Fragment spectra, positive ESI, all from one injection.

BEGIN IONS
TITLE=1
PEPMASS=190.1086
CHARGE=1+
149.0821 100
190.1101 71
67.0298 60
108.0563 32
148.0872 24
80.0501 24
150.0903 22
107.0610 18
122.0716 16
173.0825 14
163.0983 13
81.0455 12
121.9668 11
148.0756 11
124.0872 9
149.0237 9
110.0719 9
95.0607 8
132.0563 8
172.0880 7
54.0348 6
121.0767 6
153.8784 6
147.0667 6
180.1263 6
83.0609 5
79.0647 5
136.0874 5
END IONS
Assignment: The ion is C9H12N5+. Elutes at 4.4 min.
Peaks: m/z 54.0348 C3H4N+ | m/z 67.0298 C3H3N2+ | m/z 80.0501 C5H6N+ | m/z 81.0455 C4H5N2+ | m/z 83.0609 C4H7N2+ | m/z 95.0607 C5H7N2+ (C4H5N3 lost) | m/z 107.0610 C6H7N2+ (C3H5N3 lost) | m/z 108.0563 C5H6N3+ (C4H6N2 lost) | m/z 110.0719 C5H8N3+ (C4H4N2 lost) | m/z 121.0767 C7H9N2+ (C2H3N3 lost) | m/z 122.0716 C6H8N3+ (C3H4N2 lost) | m/z 124.0872 C6H10N3+ (C3H2N2 lost) | m/z 132.0563 C7H6N3+ (C2H6N2 lost) | m/z 136.0874 C7H10N3+ (C2H2N2 lost) | m/z 147.0667 C7H7N4+ (C2H5N lost) | m/z 148.0756 C7H8N4+• | m/z 148.0872 C8H10N3+ (CH2N2 lost) | m/z 149.0821 C7H9N4+ (C2H3N lost) | m/z 150.0903 C7H10N4+• | m/z 163.0983 C8H11N4+ (HCN lost) | m/z 173.0825 C9H9N4+ (NH3 lost) | m/z 190.1101 C9H12N5+ precursor

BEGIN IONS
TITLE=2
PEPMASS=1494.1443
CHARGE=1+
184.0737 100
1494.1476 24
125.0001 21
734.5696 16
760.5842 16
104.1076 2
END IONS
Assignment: No annotation. Elutes at 4.4 min.

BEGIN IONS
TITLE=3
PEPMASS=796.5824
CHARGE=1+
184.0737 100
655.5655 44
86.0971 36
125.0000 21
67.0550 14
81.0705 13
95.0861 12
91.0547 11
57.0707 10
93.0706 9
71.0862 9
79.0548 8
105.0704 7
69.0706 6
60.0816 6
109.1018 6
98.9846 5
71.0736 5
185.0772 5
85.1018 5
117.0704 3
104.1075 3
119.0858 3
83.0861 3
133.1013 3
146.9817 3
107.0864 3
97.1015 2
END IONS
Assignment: The ion is C45H83NO8P+. Class: Glycerophospholipids. Elutes at 4.3 min.
Peaks: m/z 57.0707 C4H9+ | m/z 60.0816 C3H10N+ | m/z 67.0550 C5H7+ | m/z 69.0706 C5H9+ | m/z 71.0862 C5H11+ | m/z 79.0548 C6H7+ | m/z 81.0705 C6H9+ | m/z 85.1018 C6H13+ | m/z 86.0971 C5H12N+ | m/z 91.0547 C7H7+ | m/z 93.0706 C7H9+ | m/z 95.0861 C7H11+ | m/z 98.9846 H4O4P+ | m/z 105.0704 C8H9+ | m/z 109.1018 C8H13+ | m/z 125.0000 C2H6O4P+ | m/z 184.0737 C5H15NO4P+

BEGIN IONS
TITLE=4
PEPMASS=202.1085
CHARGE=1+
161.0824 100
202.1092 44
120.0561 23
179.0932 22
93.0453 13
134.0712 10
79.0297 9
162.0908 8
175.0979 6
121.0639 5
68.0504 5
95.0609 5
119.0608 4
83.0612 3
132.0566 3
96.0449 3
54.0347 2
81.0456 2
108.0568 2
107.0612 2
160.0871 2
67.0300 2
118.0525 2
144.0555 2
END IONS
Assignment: The ion is C10H12N5+. Elutes at 4.5 min.
Peaks: m/z 68.0504 C4H6N+ | m/z 79.0297 C4H3N2+ | m/z 93.0453 C5H5N2+ | m/z 95.0609 C5H7N2+ | m/z 120.0561 C6H6N3+ (C4H6N2 lost) | m/z 134.0712 C7H8N3+ (C3H4N2 lost) | m/z 161.0824 C8H9N4+ (C2H3N lost) | m/z 175.0979 C9H11N4+ (HCN lost) | m/z 202.1092 C10H12N5+ precursor

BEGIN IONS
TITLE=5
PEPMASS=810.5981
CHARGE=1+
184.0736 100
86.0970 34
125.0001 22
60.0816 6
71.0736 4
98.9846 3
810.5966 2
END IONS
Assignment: PC 38:4, C46H84NO8P, [M+H]+; phosphatidylcholine by its class-specific fragments. Elutes at 4.4 min.
Peaks: m/z 60.0816 C3H10N+ | m/z 86.0970 C5H12N+ | m/z 125.0001 C2H6O4P+ | m/z 184.0736 C5H15NO4P+ | m/z 810.5966 C46H85NO8P+ precursor

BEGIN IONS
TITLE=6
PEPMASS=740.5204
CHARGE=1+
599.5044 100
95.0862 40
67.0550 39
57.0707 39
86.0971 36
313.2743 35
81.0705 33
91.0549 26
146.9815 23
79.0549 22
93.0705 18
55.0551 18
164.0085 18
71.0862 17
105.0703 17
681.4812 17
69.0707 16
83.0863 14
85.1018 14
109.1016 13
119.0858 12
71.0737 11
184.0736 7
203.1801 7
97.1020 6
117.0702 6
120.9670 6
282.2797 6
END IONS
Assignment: The ion is C41H75NO8P+. Class: Glycerophospholipids. Elutes at 4.5 min.
Peaks: m/z 55.0551 C4H7+ | m/z 57.0707 C4H9+ | m/z 67.0550 C5H7+ | m/z 69.0707 C5H9+ | m/z 71.0862 C5H11+ | m/z 79.0549 C6H7+ | m/z 81.0705 C6H9+ | m/z 83.0863 C6H11+ | m/z 85.1018 C6H13+ | m/z 86.0971 C5H12N+ | m/z 91.0549 C7H7+ | m/z 93.0705 C7H9+ | m/z 95.0862 C7H11+ | m/z 97.1020 C7H13+ | m/z 105.0703 C8H9+ | m/z 109.1016 C8H13+ | m/z 117.0702 C9H9+ | m/z 119.0858 C9H11+ | m/z 184.0736 C5H15NO4P+ | m/z 203.1801 C15H23+ | m/z 282.2797 C18H36NO+ | m/z 313.2743 C19H37O3+ | m/z 599.5044 C39H67O4+

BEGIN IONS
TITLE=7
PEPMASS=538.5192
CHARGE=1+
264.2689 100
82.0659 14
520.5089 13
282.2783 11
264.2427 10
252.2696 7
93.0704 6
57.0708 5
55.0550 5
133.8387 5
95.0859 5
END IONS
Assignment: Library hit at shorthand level: Cer 18:1;O2/16:0 | C34H67NO3 | [M+H]+. Class: ceramide. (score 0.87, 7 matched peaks). Elutes at 4.6 min.
Peaks: m/z 57.0708 C4H9+ | m/z 82.0659 C5H8N+ | m/z 93.0704 C7H9+ | m/z 95.0859 C7H11+ | m/z 252.2696 C17H34N+ | m/z 264.2689 C18H34N+

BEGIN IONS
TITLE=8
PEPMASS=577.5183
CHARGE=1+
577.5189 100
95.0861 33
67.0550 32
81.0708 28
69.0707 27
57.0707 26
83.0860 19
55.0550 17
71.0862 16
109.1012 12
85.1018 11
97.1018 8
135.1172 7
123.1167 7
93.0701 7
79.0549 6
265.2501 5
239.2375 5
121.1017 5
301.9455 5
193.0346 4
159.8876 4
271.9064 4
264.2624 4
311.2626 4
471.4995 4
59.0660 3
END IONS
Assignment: The ion is C37H69O4+. Class: Glycerolipids. Elutes at 4.2 min.
Peaks: m/z 55.0550 C4H7+ | m/z 57.0707 C4H9+ | m/z 67.0550 C5H7+ | m/z 69.0707 C5H9+ | m/z 71.0862 C5H11+ | m/z 79.0549 C6H7+ | m/z 81.0708 C6H9+ | m/z 83.0860 C6H11+ | m/z 85.1018 C6H13+ | m/z 93.0701 C7H9+ | m/z 95.0861 C7H11+ | m/z 97.1018 C7H13+ | m/z 109.1012 C8H13+ | m/z 121.1017 C9H13+ | m/z 123.1167 C9H15+ | m/z 135.1172 C10H15+ | m/z 239.2375 C16H31O+ | m/z 577.5189 C37H69O4+ precursor

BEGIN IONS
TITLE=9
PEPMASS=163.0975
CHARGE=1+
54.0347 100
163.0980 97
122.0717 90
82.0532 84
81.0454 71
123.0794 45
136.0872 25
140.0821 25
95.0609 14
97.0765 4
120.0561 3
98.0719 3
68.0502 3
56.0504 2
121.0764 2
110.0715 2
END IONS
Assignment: The ion is C8H11N4+. Elutes at 4.4 min.
Peaks: m/z 54.0347 C3H4N+ | m/z 81.0454 C4H5N2+ (C4H6N2 lost) | m/z 95.0609 C5H7N2+ (C3H4N2 lost) | m/z 122.0717 C6H8N3+ (C2H3N lost) | m/z 123.0794 C6H9N3+• | m/z 136.0872 C7H10N3+ (HCN lost) | m/z 163.0980 C8H11N4+ precursor

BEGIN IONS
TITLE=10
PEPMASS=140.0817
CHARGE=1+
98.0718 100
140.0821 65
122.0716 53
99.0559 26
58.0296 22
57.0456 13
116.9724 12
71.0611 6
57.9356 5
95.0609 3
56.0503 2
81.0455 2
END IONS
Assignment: The ion is C6H10N3O+. Elutes at 4.5 min.
Peaks: m/z 57.0456 C2H5N2+ (C4H5NO lost) | m/z 58.0296 C2H4NO+ (C4H6N2 lost) | m/z 71.0611 C3H7N2+ (C3H3NO lost) | m/z 98.0718 C4H8N3+ (C2H2O lost) | m/z 99.0559 C4H7N2O+ (C2H3N lost) | m/z 122.0716 C6H8N3+ (H2O lost) | m/z 140.0821 C6H10N3O+ precursor

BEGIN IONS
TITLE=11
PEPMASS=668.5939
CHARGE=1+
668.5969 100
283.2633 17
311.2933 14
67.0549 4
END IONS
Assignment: [M+Na]+ of Cer 42:3;O2, C42H79NO3. Another ion of the same compound would help confirm this. Elutes at 4.8 min.
Peaks: m/z 67.0549 C5H7+ | m/z 283.2633 C18H35O2+ | m/z 668.5969 C42H79NNaO3+ precursor

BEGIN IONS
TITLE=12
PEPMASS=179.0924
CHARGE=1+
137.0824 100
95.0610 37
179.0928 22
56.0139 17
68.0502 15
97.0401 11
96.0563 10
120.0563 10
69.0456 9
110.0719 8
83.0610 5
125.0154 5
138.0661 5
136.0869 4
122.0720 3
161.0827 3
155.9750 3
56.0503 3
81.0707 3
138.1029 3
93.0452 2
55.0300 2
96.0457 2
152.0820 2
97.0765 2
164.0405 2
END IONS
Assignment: The ion is C8H11N4O+. Class: Azoles. Elutes at 4.3 min.
Peaks: m/z 56.0139 C2H2NO+ | m/z 68.0502 C4H6N+ | m/z 69.0456 C3H5N2+ | m/z 83.0610 C4H7N2+ (C4H4N2O lost) | m/z 95.0610 C5H7N2+ (C3H4N2O lost) | m/z 96.0563 C4H6N3+ (C4H5NO lost) | m/z 97.0401 C4H5N2O+ (C4H6N2 lost) | m/z 110.0719 C5H8N3+ (C3H3NO lost) | m/z 120.0563 C6H6N3+ (C2H5NO lost) | m/z 137.0824 C6H9N4+ (C2H2O lost) | m/z 138.0661 C6H8N3O+ (C2H3N lost) | m/z 179.0928 C8H11N4O+ precursor

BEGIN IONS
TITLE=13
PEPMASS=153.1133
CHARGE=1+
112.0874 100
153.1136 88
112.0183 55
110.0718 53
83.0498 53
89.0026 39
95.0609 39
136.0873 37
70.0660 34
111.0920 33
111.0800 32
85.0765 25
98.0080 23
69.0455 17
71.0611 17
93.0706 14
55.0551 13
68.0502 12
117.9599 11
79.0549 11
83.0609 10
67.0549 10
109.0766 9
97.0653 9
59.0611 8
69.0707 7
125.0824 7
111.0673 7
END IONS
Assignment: The ion is C7H13N4+. Elutes at 4.8 min.
Peaks: m/z 55.0551 C4H7+ (C3H6N4 lost) | m/z 59.0611 C2H7N2+ (C5H6N2 lost) | m/z 67.0549 C5H7+ (C2H6N4 lost) | m/z 68.0502 C4H6N+ (C3H7N3 lost) | m/z 69.0455 C3H5N2+ (C4H8N2 lost) | m/z 69.0707 C5H9+ (C2H4N4 lost) | m/z 70.0660 C4H8N+ (C3H5N3 lost) | m/z 71.0611 C3H7N2+ (C4H6N2 lost) | m/z 83.0609 C4H7N2+ (C3H6N2 lost) | m/z 85.0765 C4H9N2+ (C3H4N2 lost) | m/z 95.0609 C5H7N2+ (C2H6N2 lost) | m/z 109.0766 C6H9N2+ (CH4N2 lost) | m/z 110.0718 C5H8N3+ (C2H5N lost) | m/z 111.0673 C4H7N4+ (C3H6 lost) | m/z 111.0920 C6H11N2+ (CH2N2 lost) | m/z 112.0874 C5H10N3+ (C2H3N lost) | m/z 125.0824 C5H9N4+ (C2H4 lost) | m/z 136.0873 C7H10N3+ (NH3 lost) | m/z 153.1136 C7H13N4+ precursor

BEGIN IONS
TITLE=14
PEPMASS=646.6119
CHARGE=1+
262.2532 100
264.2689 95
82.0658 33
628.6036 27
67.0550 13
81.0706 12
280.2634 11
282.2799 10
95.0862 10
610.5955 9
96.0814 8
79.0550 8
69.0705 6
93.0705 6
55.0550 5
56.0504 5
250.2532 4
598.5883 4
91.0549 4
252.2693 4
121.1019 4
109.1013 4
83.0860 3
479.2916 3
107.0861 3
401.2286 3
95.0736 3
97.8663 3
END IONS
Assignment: [M+H]+ of Cer 42:3;O2, C42H79NO3 (rule-based lipid annotation). Elutes at 4.8 min.
Peaks: m/z 55.0550 C4H7+ | m/z 56.0504 C3H6N+ | m/z 67.0550 C5H7+ | m/z 69.0705 C5H9+ | m/z 79.0550 C6H7+ | m/z 81.0706 C6H9+ | m/z 82.0658 C5H8N+ | m/z 93.0705 C7H9+ | m/z 95.0862 C7H11+ | m/z 96.0814 C6H10N+ | m/z 250.2532 C17H32N+ | m/z 262.2532 C18H32N+ | m/z 264.2689 C18H34N+ | m/z 282.2799 C18H36NO+ | m/z 610.5955 C42H76NO+ (2 H2O lost) | m/z 628.6036 C42H78NO2+ (H2O lost)

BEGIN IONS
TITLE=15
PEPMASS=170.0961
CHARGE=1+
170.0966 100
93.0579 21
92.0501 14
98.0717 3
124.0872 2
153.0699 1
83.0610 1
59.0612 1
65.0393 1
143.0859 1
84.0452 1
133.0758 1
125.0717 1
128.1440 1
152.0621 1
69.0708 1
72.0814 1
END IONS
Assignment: The ion is C12H12N+. Class: Benzene and substituted derivatives. Elutes at 4.4 min.
Peaks: m/z 65.0393 C5H5+ | m/z 92.0501 C6H6N+ (C6H6 lost) | m/z 93.0579 C6H7N+• | m/z 143.0859 C11H11+ (HCN lost) | m/z 153.0699 C12H9+ (NH3 lost) | m/z 170.0966 C12H12N+ precursor

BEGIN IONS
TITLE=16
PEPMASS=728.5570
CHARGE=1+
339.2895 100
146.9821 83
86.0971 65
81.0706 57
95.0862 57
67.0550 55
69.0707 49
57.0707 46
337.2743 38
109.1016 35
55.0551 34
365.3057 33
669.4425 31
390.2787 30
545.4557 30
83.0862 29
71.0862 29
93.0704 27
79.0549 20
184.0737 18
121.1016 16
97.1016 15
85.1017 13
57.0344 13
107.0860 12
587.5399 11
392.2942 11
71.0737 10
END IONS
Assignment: The ion is C41H79NO7P+. Class: Glycerophospholipids. Elutes at 4.2 min.
Peaks: m/z 55.0551 C4H7+ | m/z 57.0344 C3H5O+ | m/z 57.0707 C4H9+ | m/z 67.0550 C5H7+ | m/z 69.0707 C5H9+ | m/z 71.0862 C5H11+ | m/z 79.0549 C6H7+ | m/z 81.0706 C6H9+ | m/z 83.0862 C6H11+ | m/z 85.1017 C6H13+ | m/z 86.0971 C5H12N+ | m/z 93.0704 C7H9+ | m/z 95.0862 C7H11+ | m/z 97.1016 C7H13+ | m/z 107.0860 C8H11+ | m/z 109.1016 C8H13+ | m/z 121.1016 C9H13+ | m/z 184.0737 C5H15NO4P+ | m/z 337.2743 C21H37O3+ | m/z 339.2895 C21H39O3+ | m/z 365.3057 C23H41O3+ | m/z 390.2787 C20H41NO4P+ | m/z 392.2942 C20H43NO4P+ | m/z 587.5399 C39H71O3+

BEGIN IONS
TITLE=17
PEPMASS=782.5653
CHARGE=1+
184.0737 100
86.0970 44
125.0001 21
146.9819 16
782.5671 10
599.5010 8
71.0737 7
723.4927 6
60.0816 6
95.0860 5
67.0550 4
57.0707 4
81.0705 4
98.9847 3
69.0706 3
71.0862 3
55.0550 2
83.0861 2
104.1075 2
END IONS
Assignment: The ion is C42H82NNaO8P+. Class: Glycerophospholipids. Elutes at 4.2 min.
Peaks: m/z 57.0707 C4H9+ | m/z 60.0816 C3H10N+ | m/z 67.0550 C5H7+ | m/z 86.0970 C5H12N+ | m/z 95.0860 C7H11+ | m/z 146.9819 C2H5NaO4P+ | m/z 782.5671 C42H82NNaO8P+ precursor

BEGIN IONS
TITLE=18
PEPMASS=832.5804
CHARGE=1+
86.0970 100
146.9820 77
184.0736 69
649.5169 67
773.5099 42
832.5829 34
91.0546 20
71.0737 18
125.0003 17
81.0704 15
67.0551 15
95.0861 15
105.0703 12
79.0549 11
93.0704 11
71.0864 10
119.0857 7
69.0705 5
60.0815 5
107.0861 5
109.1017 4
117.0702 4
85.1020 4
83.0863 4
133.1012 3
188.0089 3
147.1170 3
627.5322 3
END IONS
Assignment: Tentative composition C46H84NNaO8P+. Class: Glycerophospholipids. Elutes at 4.2 min.
Peaks: m/z 60.0815 C3H10N+ | m/z 67.0551 C5H7+ | m/z 69.0705 C5H9+ | m/z 71.0864 C5H11+ | m/z 79.0549 C6H7+ | m/z 81.0704 C6H9+ | m/z 86.0970 C5H12N+ | m/z 91.0546 C7H7+ | m/z 93.0704 C7H9+ | m/z 95.0861 C7H11+ | m/z 105.0703 C8H9+ | m/z 107.0861 C8H11+ | m/z 119.0857 C9H11+ | m/z 146.9820 C2H5NaO4P+ | m/z 773.5099 C43H75NaO8P+ (C3H9N lost) | m/z 832.5829 C46H84NNaO8P+ precursor

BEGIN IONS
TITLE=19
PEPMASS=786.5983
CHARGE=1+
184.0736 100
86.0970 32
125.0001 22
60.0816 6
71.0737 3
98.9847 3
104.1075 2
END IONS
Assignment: phosphatidylcholine; PC 36:2; C44H84NO8P; [M+H]+. Sum composition; the individual chains are not resolved. Elutes at 4.4 min.
Peaks: m/z 60.0816 C3H10N+ | m/z 86.0970 C5H12N+ | m/z 125.0001 C2H6O4P+ | m/z 184.0736 C5H15NO4P+

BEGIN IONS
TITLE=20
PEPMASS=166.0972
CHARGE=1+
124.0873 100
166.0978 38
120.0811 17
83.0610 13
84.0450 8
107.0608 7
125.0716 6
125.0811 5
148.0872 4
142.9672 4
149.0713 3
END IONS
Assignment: C8H12N3O+; most likely C8H11N3O as [M+H]+. No structure assigned. Elutes at 4.3 min.
Peaks: m/z 83.0610 C4H7N2+ (C4H5NO lost) | m/z 84.0450 C4H6NO+ (C4H6N2 lost) | m/z 107.0608 C6H7N2+ (C2H5NO lost) | m/z 124.0873 C6H10N3+ (C2H2O lost) | m/z 125.0716 C6H9N2O+ (C2H3N lost) | m/z 166.0978 C8H12N3O+ precursor

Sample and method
Organism: Mus musculus
MS platform: Q Exactive Plus
Sample: health: healthy; method: C8 reverse phase, positive polarity, ddMS2, Q Exactive Plus; latitude and longitude as deposited: 35.19 N, 97.44 W; material: lung tissue; extract: methanol-water then dichloromethane-methanol; treatment: uninfected control
Data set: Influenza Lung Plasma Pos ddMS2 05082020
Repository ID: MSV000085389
